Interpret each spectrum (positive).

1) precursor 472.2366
strong (>30%): 208.1071 [C10H14N3O2+] 454.2283 [C20H32N5O7+] 209.0888 [C5H13N4O5+] 181.0964 [C9H13N2O2+] 180.1136 [C9H14N3O+] 229.1182 [C10H17N2O4+] 338.1328 355.1592 [C15H23N4O6+] 183.1095 [C4H15N4O4+]
medium (5-30%): 210.0928 227.1024 [C10H15N2O4+] 102.0523 182.1033 84.0450 [C4H6NO+] 245.0776 [C9H13N2O6+] 337.1379 207.0946 244.1324 [C15H18NO2+] 191.0833 203.0964 169.0987 [C8H13N2O2+] 70.0664 [C4H8N+] 228.1319 234.1010 294.1046 [C8H16N5O7+] 296.1304 329.1758 216.0971 [C8H14N3O4+] 385.0101 392.2100 [C15H30N5O7+] 86.0954 [C5H12N+] 187.0955 [C9H15O4+] 233.1267 292.1294 [C14H18N3O4+] 339.1330 141.0982
Annotation: Likely formula C20H33N5O8 ([M+H]+, ion C20H34N5O8+). Estimated probability 0.94. Eluted at 2.0 min.
Candidates for C20H33N5O8 [M+H]+, with the chance of each: CC(C)C(NC(=O)C(CCC(=O)O)NC(=O)C1CCCN1C(=O)C(N)CCC(N)=O)C(=O)O (in silico) 12%; not listed 88%

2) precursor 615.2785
strong (>30%): 247.1102
medium (5-30%): 369.1761 240.1338 [C11H18N3O3+] 351.1696 209.0913 [C10H13N2O3+] 248.1127 615.2831 [precursor] 195.1069 222.1207 [C6H16N5O4+] 129.1019 [C6H13N2O+] 181.0925 [C4H13N4O4+] 249.1135 205.0917 [C6H13N4O4+]
weak (<5%): 358.1390 323.1717 341.1781 223.1186 150.0564 370.1793 376.1532 466.2290 286.1408 352.1702 130.1079 438.2325 484.2374 70.0656 224.1120 268.1335 199.1071 278.1557 292.1836 320.1141 521.2696
Annotation: Likely formula C26H42N6O9S ([M+H]+, ion C26H43N6O9S+). Estimated probability 0.96. Eluted at 2.1 min.
Candidates for C26H42N6O9S [M+H]+, with the chance of each: CSCCC(NC(=O)C1CCCN1C(=O)C(CCC(=O)O)NC(=O)C(CCCCN)NC(=O)C1CCC(=O)N1)C(=O)O (in silico) 22%; not listed 78%

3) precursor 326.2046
strong (>30%): 183.1467 213.1240 [C10H17N2O3+] 229.1501
medium (5-30%): 208.1078 [C10H14N3O2+] 86.0947 [C5H12N+] 276.1710 165.1330 [C5H17N4O2+] 322.1736 146.0240 217.1292 [C8H17N4O3+] 116.0731 215.1381 [C10H19N2O3+] 314.1667 191.0686 181.0957 [C9H13N2O2+] 172.0412 98.0552 190.0293 214.1261 293.1874 169.0408 226.1174 [C10H16N3O3+] 120.0570 205.0634 210.9837 216.1347 [C9H18N3O3+] 252.1468 169.1320 184.1523 192.0920 251.1458 157.0622 [C6H9N2O3+] 180.1056 307.1675 207.0963 [C7H15N2O5+] 230.1541
Annotation: Ion formula C11H28N5O6+; adduct and structure open. Possibly formed in the source. Estimated probability 0.93. Eluted at 2.2 min.

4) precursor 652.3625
strong (>30%): 314.1706 217.1188 339.2065
medium (5-30%): 322.1748 208.1080 [C10H14N3O2+] 634.3414 315.1717 209.0934 [C10H13N2O3+] 181.0980 [C9H13N2O2+] 321.1969 [C21H25N2O+] 211.1420 296.1609 180.1131 [C9H14N3O+] 436.2511 210.0959 340.2036 427.2493 419.2198 244.1283 636.3605 226.1149 [C5H16N5O5+] 130.0645 [C9H8N+] 263.1345 [C9H19N4O5+] 281.0055 229.1138 [C5H17N4O6+] 420.2302 443.1478 [C16H23N6O9+] 460.6536 635.3571 210.1606 [C11H20N3O+] 534.3624 302.1278 371.1914 376.7259
weak (<5%): 452.7259 590.3015
Annotation: Likely formula C30H49N7O9 ([M+H]+, ion C30H50N7O9+). Estimated probability 0.93. Eluted at 2.2 min.
Candidates for C30H49N7O9 [M+H]+, with the chance of each: CC(C)CC(NC(=O)C1CCCN1C(=O)C(N)CCC(N)=O)C(=O)N1CCCC1C(=O)N1CCCC1C(=O)NC(C(=O)O)C(C)O (in silico) 8%; CCC(C)C(NC(=O)C1CCCN1C(=O)C(N)CCC(N)=O)C(=O)N1CCCC1C(=O)N1CCCC1C(=O)NC(C(=O)O)C(C)O (in silico) 4%; not listed 88%

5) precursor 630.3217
strong (>30%): 244.1299
medium (5-30%): 227.1015 245.1339 391.1927 369.1901 630.3210 [precursor] 240.1349 [C11H18N3O3+] 387.2016 129.1005 147.0774 [C5H11N2O3+] 337.1887
weak (<5%): 314.1663 329.1842 222.1189 228.1029 613.3009 370.1819 120.0778 130.0518 309.1912 195.1011 217.1205 332.0847 493.2641 612.3068 258.1602 392.1933 241.1332 246.1301
Annotation: Likely formula C30H43N7O8 ([M+H]+, ion C30H44N7O8+). Likely class: Polypeptides. Estimated probability 0.95. Eluted at 2.3 min.
Candidates for C30H43N7O8 [M+H]+, with the chance of each: NCCCCC(NC(=O)C1CCC(=O)N1)C(=O)NC(Cc1ccccc1)C(=O)N1CCCC1C(=O)NC(CCC(N)=O)C(=O)O (in silico) 23%; not listed 77%

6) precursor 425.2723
strong (>30%): 211.1427 [C11H19N2O2+] 169.1334 [C9H17N2O+] 197.1278 [C10H17N2O2+] 183.1488 [C10H19N2O+]
medium (5-30%): 310.2072 116.0703 [C5H10NO2+] 70.0662 [C4H8N+] 215.1439 [C15H19O+] 212.1453 312.1961 [C20H26NO2+] 98.0614 [C5H8NO+]
weak (<5%): 184.1482 126.0515 170.1337 328.2279 294.1482 281.1653 339.0319 201.1389 267.0986 241.1791 185.1442 299.0331 100.0660 130.0789 155.1507 188.1310 220.1164 313.1913 143.1269 145.0319 359.1447 186.1343 198.1309 211.9660 282.2073
Annotation: Likely formula C21H36N4O5 ([M+H]+, ion C21H37N4O5+). Estimated probability 0.96. Eluted at 2.5 min.
Candidates for C21H36N4O5 [M+H]+, with the chance of each: CC(C)CC(N)C(=O)N1CCCC1C(=O)NC(C(=O)N1CCCC1C(=O)O)C(C)C (in silico) 14%; CCC(C)C(N)C(=O)N1CCCC1C(=O)NC(C(=O)N1CCCC1C(=O)O)C(C)C (in silico) 4%; not listed 82%

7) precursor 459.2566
strong (>30%): 263.1370 360.1911 [C19H26N3O4+]
medium (5-30%): 169.1327 [C9H17N2O+] 197.1272 [C10H17N2O2+] 361.1924 264.1442 70.0672 72.0838 245.1287 [C14H17N2O2+]
weak (<5%): 98.0637 251.1318 [C15H15N4+] 126.0592 195.1133 246.1300 243.1292 362.1958 116.0697 253.1189 199.1158 187.1007 155.0792 167.1151 358.2018 166.0887 238.0770 320.6617 239.1305 282.1172 215.1421 247.1310
Annotation: Likely formula C24H34N4O5 ([M+H]+, ion C24H35N4O5+). Estimated probability 0.96. Eluted at 2.5 min.
Candidates for C24H34N4O5 [M+H]+, with the chance of each: CC(C)C(N)C(=O)N1CCCC1C(=O)N1CCCC1C(=O)NC(Cc1ccccc1)C(=O)O (in silico) 23%; not listed 77%

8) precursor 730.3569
strong (>30%): 244.1663 [C11H22N3O3+] 730.3618 [precursor]
medium (5-30%): 217.1332 [C13H17N2O+] 340.1298 226.1560 [C11H20N3O2+] 147.1115 488.2899 245.1597 218.1361 391.2376
weak (<5%): 489.2853 243.0789 341.1450 167.0770 246.1675 459.1961 227.1534 257.0984 129.0970 215.0822 487.1956
Annotation: Likely formula C35H51N7O8S ([M+H]+, ion C35H52N7O8S+). Estimated probability 0.97. Eluted at 2.7 min.
Candidates for C35H51N7O8S [M+H]+, with the chance of each: CSCCC(NC(=O)C1CCC(=O)N1)C(=O)N1CCCC1C(=O)NC(Cc1ccccc1)C(=O)N1CCCC1C(=O)NC(CCCCN)C(=O)O (in silico) 22%; not listed 78%

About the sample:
Species: Pseudomonas aeruginosa
Instrument: microTOF LC
Preparation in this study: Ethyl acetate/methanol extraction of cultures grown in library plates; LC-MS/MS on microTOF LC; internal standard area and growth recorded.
Strain: PA14
Extract: ethyl acetate/methanol
Genotype: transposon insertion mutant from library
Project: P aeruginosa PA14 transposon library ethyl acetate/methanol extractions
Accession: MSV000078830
